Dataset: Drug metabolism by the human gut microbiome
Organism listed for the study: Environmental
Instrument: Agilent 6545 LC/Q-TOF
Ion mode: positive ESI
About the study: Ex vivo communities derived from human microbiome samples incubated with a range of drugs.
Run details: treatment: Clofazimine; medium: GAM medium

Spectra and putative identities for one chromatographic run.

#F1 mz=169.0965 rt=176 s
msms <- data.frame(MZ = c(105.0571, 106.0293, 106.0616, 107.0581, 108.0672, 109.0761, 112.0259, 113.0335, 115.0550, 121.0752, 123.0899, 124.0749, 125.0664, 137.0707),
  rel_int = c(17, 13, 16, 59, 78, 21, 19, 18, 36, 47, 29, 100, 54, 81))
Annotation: Likely formula C8H12N2O2 ([M+H]+, ion C8H13N2O2+). Confidence 0.98.
Peak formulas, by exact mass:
105.0571 = C7H7N+•
106.0293 = C6H4NO+ loss of C2H9NO
108.0672 = C6H8N2+•
109.0761 = C6H9N2+ loss of C2H4O2
112.0259 = C4H4N2O2+•
113.0335 = C4H5N2O2+ loss of C4H8
121.0752 = C7H9N2+ loss of CH4O2
124.0749 = C7H10NO+ loss of CH3NO
137.0707 = C7H9N2O+ loss of CH4O

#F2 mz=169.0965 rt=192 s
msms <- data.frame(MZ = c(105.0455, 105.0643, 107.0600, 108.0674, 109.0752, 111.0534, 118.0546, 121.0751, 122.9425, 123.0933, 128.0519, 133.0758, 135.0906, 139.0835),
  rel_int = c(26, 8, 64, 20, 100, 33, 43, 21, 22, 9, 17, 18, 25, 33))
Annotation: Likely formula C8H12N2O2 ([M+H]+, ion C8H13N2O2+). Confidence 0.93.
Peak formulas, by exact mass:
107.0600 = C6H7N2+ loss of C2H6O2
108.0674 = C6H8N2+•
109.0752 = C6H9N2+ loss of C2H4O2
121.0751 = C7H9N2+ loss of CH4O2
133.0758 = C8H9N2+ loss of 2 H2O

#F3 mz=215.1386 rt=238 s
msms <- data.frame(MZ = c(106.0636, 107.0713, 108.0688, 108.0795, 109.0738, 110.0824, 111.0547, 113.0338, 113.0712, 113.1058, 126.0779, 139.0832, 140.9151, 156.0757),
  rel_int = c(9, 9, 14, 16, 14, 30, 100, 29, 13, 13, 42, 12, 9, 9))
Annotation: Likely formula C10H18N2O3 ([M+H]+, ion C10H19N2O3+). Confidence 0.91.
Peak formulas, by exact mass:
108.0688 = C6H8N2+•
108.0795 = C7H10N+
111.0547 = C5H7N2O+
113.0338 = C4H5N2O2+
113.0712 = C5H9N2O+

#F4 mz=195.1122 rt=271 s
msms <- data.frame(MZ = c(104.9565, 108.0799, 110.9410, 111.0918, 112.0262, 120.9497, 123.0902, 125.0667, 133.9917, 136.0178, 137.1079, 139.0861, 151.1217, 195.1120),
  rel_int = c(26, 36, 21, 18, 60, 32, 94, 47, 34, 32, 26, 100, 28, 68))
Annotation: Likely formula C10H14N2O2 ([M+H]+, ion C10H15N2O2+). Confidence 0.94.
Peak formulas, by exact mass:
108.0799 = C7H10N+ loss of C3H5NO2
111.0918 = C6H11N2+ loss of C4H4O2
112.0262 = C4H4N2O2+•
123.0902 = C7H11N2+ loss of C3H4O2
139.0861 = C7H11N2O+ loss of C3H4O
151.1217 = C9H15N2+ loss of CO2
195.1120 = C10H15N2O2+ (precursor)
Ranked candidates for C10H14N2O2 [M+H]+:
Ercanetide, C=CCC12CCCN1C(=O)CNC2=O 0.31
3-ethyl-4-(3-methylimidazol-4-yl)oxolan-2-one, CCC1C(=O)OCC1c1cncn1C 0.03
not listed 0.66

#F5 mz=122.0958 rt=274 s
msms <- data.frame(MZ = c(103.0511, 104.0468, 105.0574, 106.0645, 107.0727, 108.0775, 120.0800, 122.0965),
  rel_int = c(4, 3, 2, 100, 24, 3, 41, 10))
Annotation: Likely formula C8H11N ([M+H]+, ion C8H12N+). Likely class: Pyridines and derivatives. Confidence 0.94.
Peak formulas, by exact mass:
106.0645 = C7H8N+ loss of CH4
107.0727 = C7H9N+•
122.0965 = C8H12N+ (precursor)
Ranked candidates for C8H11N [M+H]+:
2,4,6-Trimethylpyridine, Cc1cc(C)nc(C)c1 0.20
2,3,6-trimethylpyridine, Cc1ccc(C)c(C)n1 0.04
not listed 0.76

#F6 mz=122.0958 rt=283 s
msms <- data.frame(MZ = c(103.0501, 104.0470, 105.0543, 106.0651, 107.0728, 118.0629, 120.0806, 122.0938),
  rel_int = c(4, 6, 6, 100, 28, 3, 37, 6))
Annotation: Likely formula C8H11N ([M+H]+, ion C8H12N+). Likely class: Pyridines and derivatives. Confidence 0.97.
Peak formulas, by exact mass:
106.0651 = C7H8N+ loss of CH4
107.0728 = C7H9N+•
Ranked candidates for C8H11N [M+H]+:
2,4,6-Trimethylpyridine, Cc1cc(C)nc(C)c1 0.12
2,4,5-trimethylpyridine, Cc1cc(C)c(C)cn1 0.03
2,3,6-trimethylpyridine, Cc1ccc(C)c(C)n1 0.03
2,3,4-trimethylpyridine, Cc1ccnc(C)c1C 0.03
2,3,5-Trimethylpyridine, Cc1cnc(C)c(C)c1 0.03
not listed 0.76

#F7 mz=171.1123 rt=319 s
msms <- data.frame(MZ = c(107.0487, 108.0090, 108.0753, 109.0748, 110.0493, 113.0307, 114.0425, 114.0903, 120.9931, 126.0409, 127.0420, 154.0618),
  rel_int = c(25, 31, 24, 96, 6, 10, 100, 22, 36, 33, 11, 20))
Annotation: Ion formula C8H15N2O2+; adduct and structure open. Confidence 0.93.
Peak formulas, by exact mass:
107.0487 = C7H7O+ loss of CH8N2O
109.0748 = C6H9N2+ loss of C2H6O2
114.0903 = C6H12NO+ loss of C2H3NO
Ranked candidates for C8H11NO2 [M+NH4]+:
Norfenefrine, NCC(O)c1cccc(O)c1 0.24
not listed 0.76

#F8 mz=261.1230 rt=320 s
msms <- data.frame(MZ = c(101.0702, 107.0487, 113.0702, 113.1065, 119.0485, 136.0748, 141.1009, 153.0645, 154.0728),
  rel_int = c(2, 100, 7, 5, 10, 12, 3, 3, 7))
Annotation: [M+H]+ of C14H16N2O3. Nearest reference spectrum cyclo(tyrosyl-prolyl), N1C(=O)C2CCCN2C(=O)C1Cc1ccc(O)cc1; the fit is partial, so an isomer is as likely. (Organic acids and derivatives > Carboxylic acids and derivatives).
Peak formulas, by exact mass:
107.0487 = C7H7O+
113.0702 = C5H9N2O+
119.0485 = C8H7O+
136.0748 = C8H10NO+
153.0645 = C7H9N2O2+

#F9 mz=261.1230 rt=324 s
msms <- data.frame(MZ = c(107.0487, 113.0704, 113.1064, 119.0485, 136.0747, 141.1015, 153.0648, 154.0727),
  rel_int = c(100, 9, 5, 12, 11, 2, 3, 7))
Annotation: C14H16N2O3, [M+H]+: cyclo(tyrosyl-prolyl) or an isomer (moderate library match). O=C1NC(Cc2ccc(O)cc2)C(=O)N2CCCC12. Compound class: Organic acids and derivatives > Carboxylic acids and derivatives.
Peak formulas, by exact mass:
107.0487 = C7H7O+
113.0704 = C5H9N2O+
119.0485 = C8H7O+
136.0747 = C8H10NO+
153.0648 = C7H9N2O2+

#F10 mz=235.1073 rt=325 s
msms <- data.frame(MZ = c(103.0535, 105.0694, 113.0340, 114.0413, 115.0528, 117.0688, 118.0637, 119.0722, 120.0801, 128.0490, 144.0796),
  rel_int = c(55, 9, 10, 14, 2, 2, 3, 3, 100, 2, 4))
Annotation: Likely formula C12H14N2O3 ([M+H]+, ion C12H15N2O3+). Likely class: Carboxylic acids and derivatives. Confidence 0.99.
Peak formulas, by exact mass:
103.0535 = C8H7+
105.0694 = C8H9+
113.0340 = C4H5N2O2+
120.0801 = C8H10N+
144.0796 = C10H10N+ loss of C2H5NO3
Ranked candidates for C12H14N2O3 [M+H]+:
CYCLO(-PHE-SER), O=C1NC(Cc2ccccc2)C(=O)NC1CO 0.43
6-benzyl-3-hydroxy-3-methylpiperazine-2,5-dione, CC1(O)NC(=O)C(Cc2ccccc2)NC1=O 0.06
NC(CO)C1=NC(Cc2ccccc2)C(=O)O1 (in silico) 0.03
not listed 0.48

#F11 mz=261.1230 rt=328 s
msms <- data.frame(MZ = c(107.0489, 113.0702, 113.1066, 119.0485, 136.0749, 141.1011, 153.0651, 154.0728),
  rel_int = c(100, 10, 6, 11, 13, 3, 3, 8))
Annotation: Level 3: C14H16N2O3 | [M+H]+ | cyclo(tyrosyl-prolyl) or isomer | O=C1NC(Cc2ccc(O)cc2)C(=O)N2CCCC12. Class: Organic acids and derivatives > Carboxylic acids and derivatives.
Peak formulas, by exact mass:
107.0489 = C7H7O+
113.0702 = C5H9N2O+
119.0485 = C8H7O+
136.0749 = C8H10NO+
153.0651 = C7H9N2O2+

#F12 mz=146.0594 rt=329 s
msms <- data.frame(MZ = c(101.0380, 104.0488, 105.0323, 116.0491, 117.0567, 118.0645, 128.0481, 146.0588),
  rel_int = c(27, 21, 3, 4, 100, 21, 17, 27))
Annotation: Ion formula C9H8NO+; adduct and structure open. Confidence 1.00.
Peak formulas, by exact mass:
101.0380 = C8H5+ loss of CH3NO
104.0488 = C7H6N+ loss of C2H2O
116.0491 = C8H6N+ loss of CH2O
117.0567 = C8H7N+•
118.0645 = C8H8N+ loss of CO
128.0481 = C9H6N+ loss of H2O
146.0588 = C9H8NO+ (precursor)

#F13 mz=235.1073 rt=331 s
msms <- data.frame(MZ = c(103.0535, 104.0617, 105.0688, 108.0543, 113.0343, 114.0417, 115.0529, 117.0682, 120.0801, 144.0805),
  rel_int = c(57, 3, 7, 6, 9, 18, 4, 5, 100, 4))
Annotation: Likely formula C12H14N2O3 ([M+H]+, ion C12H15N2O3+). Likely class: Carboxylic acids and derivatives. Confidence 0.98.
Peak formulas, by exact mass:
103.0535 = C8H7+
105.0688 = C8H9+
113.0343 = C4H5N2O2+
115.0529 = C9H7+
120.0801 = C8H10N+
Ranked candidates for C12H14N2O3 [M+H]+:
CYCLO(-PHE-SER), O=C1NC(Cc2ccccc2)C(=O)NC1CO 0.43
6-benzyl-3-hydroxy-3-methylpiperazine-2,5-dione, CC1(O)NC(=O)C(Cc2ccccc2)NC1=O 0.06
NC(CO)C1=NC(Cc2ccccc2)C(=O)O1 (in silico) 0.03
not listed 0.48

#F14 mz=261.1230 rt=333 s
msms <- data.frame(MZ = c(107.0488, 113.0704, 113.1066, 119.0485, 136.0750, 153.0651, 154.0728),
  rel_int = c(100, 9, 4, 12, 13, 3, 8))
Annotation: Formula C14H16N2O3, ion [M+H]+. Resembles cyclo(tyrosyl-prolyl) (O=C1NC(Cc2ccc(O)cc2)C(=O)N2CCCC12) but not peak for peak; possibly an isomer. Belongs to Organic acids and derivatives / Carboxylic acids and derivatives.
Peak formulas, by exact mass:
107.0488 = C7H7O+
113.0704 = C5H9N2O+
119.0485 = C8H7O+
136.0750 = C8H10NO+
153.0651 = C7H9N2O2+

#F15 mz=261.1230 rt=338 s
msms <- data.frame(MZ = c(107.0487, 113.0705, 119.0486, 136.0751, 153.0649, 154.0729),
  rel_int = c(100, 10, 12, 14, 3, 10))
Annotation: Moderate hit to cyclo(tyrosyl-prolyl), C1CC2C(=O)NC(Cc3ccc(O)cc3)C(=O)N2C1; C14H16N2O3 as [M+H]+. The formula is firmer than the structure. Compound class: Carboxylic acids and derivatives.
Peak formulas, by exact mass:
107.0487 = C7H7O+
113.0705 = C5H9N2O+
119.0486 = C8H7O+
136.0751 = C8H10NO+
153.0649 = C7H9N2O2+

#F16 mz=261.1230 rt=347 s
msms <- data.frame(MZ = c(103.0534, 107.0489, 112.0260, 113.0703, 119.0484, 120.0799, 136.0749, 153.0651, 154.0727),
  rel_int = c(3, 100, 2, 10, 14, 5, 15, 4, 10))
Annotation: [M+H]+ of C14H16N2O3. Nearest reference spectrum cyclo(tyrosyl-prolyl), O=C1NC(Cc2ccc(O)cc2)C(=O)N2CCCC12; the fit is partial, so an isomer is as likely. Compound class: Organic acids and derivatives > Carboxylic acids and derivatives.
Peak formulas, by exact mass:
107.0489 = C7H7O+
113.0703 = C5H9N2O+
119.0484 = C8H7O+
136.0749 = C8H10NO+
153.0651 = C7H9N2O2+
154.0727 = C7H10N2O2+•

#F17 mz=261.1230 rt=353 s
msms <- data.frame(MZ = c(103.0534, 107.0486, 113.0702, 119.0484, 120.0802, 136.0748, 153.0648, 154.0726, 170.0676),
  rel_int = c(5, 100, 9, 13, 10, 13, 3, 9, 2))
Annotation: Level 3: C14H16N2O3 | [M+H]+ | cyclo(tyrosyl-prolyl) or isomer | C(c1ccc(O)cc1)C1NC(=O)C2CCCN2C1=O. Belongs to Organic acids and derivatives > Carboxylic acids and derivatives.
Peak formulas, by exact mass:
107.0486 = C7H7O+
113.0702 = C5H9N2O+
119.0484 = C8H7O+
136.0748 = C8H10NO+
153.0648 = C7H9N2O2+

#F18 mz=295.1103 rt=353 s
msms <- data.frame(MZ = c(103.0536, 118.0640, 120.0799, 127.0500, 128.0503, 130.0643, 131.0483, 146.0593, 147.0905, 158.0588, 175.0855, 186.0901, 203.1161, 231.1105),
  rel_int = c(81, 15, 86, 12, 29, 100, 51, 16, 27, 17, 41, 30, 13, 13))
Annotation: Likely formula C14H18N2O3S ([M+H]+, ion C14H19N2O3S+). Likely class: Carboxylic acids and derivatives. Confidence 0.99.
Peak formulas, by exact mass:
103.0536 = C8H7+
118.0640 = C8H8N+
120.0799 = C8H10N+
127.0500 = C5H7N2O2+
130.0643 = C9H8N+
131.0483 = C9H7O+
146.0593 = C9H8NO+
147.0905 = C9H11N2+
158.0588 = C10H8NO+
175.0855 = C10H11N2O+
186.0901 = C12H12NO+
203.1161 = C12H15N2O+ loss of C2H4O2S

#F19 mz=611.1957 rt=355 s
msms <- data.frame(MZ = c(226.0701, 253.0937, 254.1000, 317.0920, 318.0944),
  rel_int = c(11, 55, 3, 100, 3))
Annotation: Likely formula C14H18N2O3S ([2M+Na]+, ion C28H36N4NaO6S2+). Likely class: Carboxylic acids and derivatives. This ion alone may not settle the call. Confidence 0.92.
Peak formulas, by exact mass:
253.0937 = C13H14N2NaO2+

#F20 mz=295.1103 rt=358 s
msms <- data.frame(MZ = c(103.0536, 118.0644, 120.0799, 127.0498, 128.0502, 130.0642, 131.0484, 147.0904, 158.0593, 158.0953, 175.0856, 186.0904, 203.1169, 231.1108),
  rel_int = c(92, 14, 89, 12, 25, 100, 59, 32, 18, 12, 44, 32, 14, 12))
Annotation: Likely formula C14H18N2O3S ([M+H]+, ion C14H19N2O3S+). Likely class: Carboxylic acids and derivatives. Confidence 0.99.
Peak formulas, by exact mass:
103.0536 = C8H7+
118.0644 = C8H8N+
120.0799 = C8H10N+
127.0498 = C5H7N2O2+
130.0642 = C9H8N+
131.0484 = C9H7O+
147.0904 = C9H11N2+
158.0593 = C10H8NO+
158.0953 = C11H12N+
175.0856 = C10H11N2O+
186.0904 = C12H12NO+
203.1169 = C12H15N2O+ loss of C2H4O2S
